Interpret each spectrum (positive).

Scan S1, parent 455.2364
MAJOR (30-100%) at m/z 110.0716 [C5H8N3+] 156.0769 [C6H10N3O2+] 270.1197 [C10H16N5O4+].
MODERATE (10-30%) at m/z 84.0814 [C5H10N+] 129.1025 [C6H13N2O+] 213.0983 [C8H13N4O3+] 455.2362 [C18H31N8O6+ (precursor)].
MINOR (0-10%) at m/z 186.1239 [C8H16N3O2+] 195.0878 [C8H11N4O2+] 235.0826 [C10H11N4O3+] 252.1092 [C10H14N5O3+] 253.0932 300.1668 318.1773 403.1725.
ID: Likely formula C18H30N8O6 ([M+H]+, ion C18H31N8O6+). Likely class: Polypeptides. tR 78 s.

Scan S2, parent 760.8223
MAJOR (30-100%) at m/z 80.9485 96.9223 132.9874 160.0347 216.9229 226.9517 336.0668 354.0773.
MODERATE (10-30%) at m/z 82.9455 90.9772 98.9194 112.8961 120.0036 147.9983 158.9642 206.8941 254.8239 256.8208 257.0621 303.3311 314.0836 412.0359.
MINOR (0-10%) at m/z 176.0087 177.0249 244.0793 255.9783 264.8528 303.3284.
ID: Unassigned. tR 85 s.

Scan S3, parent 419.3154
MAJOR (30-100%) at m/z 71.0862 [C5H11+] 85.1018 [C6H13+] 149.0235 [C8H5O3+] 219.0399.
MODERATE (10-30%) at m/z 57.0706 [C4H9+] 93.0371 219.0383.
MINOR (0-10%) at m/z 69.9279 72.0896 75.0267 91.0579 115.1444 150.0269 189.1266 219.0426 303.3285 303.3311 304.3322 319.2657 323.9702 325.7370 340.0931 373.2189 396.1978 402.9646 415.2725.
ID: Likely formula C26H42O4 ([M+H]+, ion C26H43O4+). Likely class: Benzene and substituted derivatives. tR 4 s.
Candidates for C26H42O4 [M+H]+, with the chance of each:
  Maxacalcitol, C=C1C(=CC=C2CCCC3(C)C2CCC3C(C)OCCC(C)(C)O)CC(O)CC1O, p=0.34
  Diisononyl phthalate, CC(C)CCCCCCOC(=O)c1ccccc1C(=O)OCCCCCCC(C)C, p=0.10
  Octyl decyl phthalate, CCCCCCCCCCOC(=O)c1ccccc1C(=O)OCCCCCCCC, p=0.06
  Dinonyl phthalate, CCCCCCCCCOC(=O)c1ccccc1C(=O)OCCCCCCCCC, p=0.04
  something else, p=0.46

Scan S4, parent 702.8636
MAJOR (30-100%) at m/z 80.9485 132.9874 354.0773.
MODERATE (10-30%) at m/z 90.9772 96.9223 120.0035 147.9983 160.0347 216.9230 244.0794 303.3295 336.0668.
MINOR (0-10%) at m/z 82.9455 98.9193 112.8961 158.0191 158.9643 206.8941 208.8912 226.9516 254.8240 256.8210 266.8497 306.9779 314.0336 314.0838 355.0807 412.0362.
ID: Not annotated. tR 86 s.

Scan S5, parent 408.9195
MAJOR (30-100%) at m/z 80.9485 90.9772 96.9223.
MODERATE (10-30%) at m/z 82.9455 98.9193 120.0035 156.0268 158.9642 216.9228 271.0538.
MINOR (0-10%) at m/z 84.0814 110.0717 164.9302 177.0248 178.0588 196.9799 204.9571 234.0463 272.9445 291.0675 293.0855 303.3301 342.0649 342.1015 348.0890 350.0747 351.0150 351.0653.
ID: Unknown. tR 83 s.

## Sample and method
Organism: Vipera
Mass spectrometer: Q Exactive HF
Preparation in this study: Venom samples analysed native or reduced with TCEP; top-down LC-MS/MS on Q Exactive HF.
Study design: Top-down proteomics of venoms from twelve Turkish viper species. Each venom was analysed native and after reduction with TCEP to characterise venom proteoforms including disulfide-bonded ones.
Sample: treatment: native (not reduced); material: venom
Data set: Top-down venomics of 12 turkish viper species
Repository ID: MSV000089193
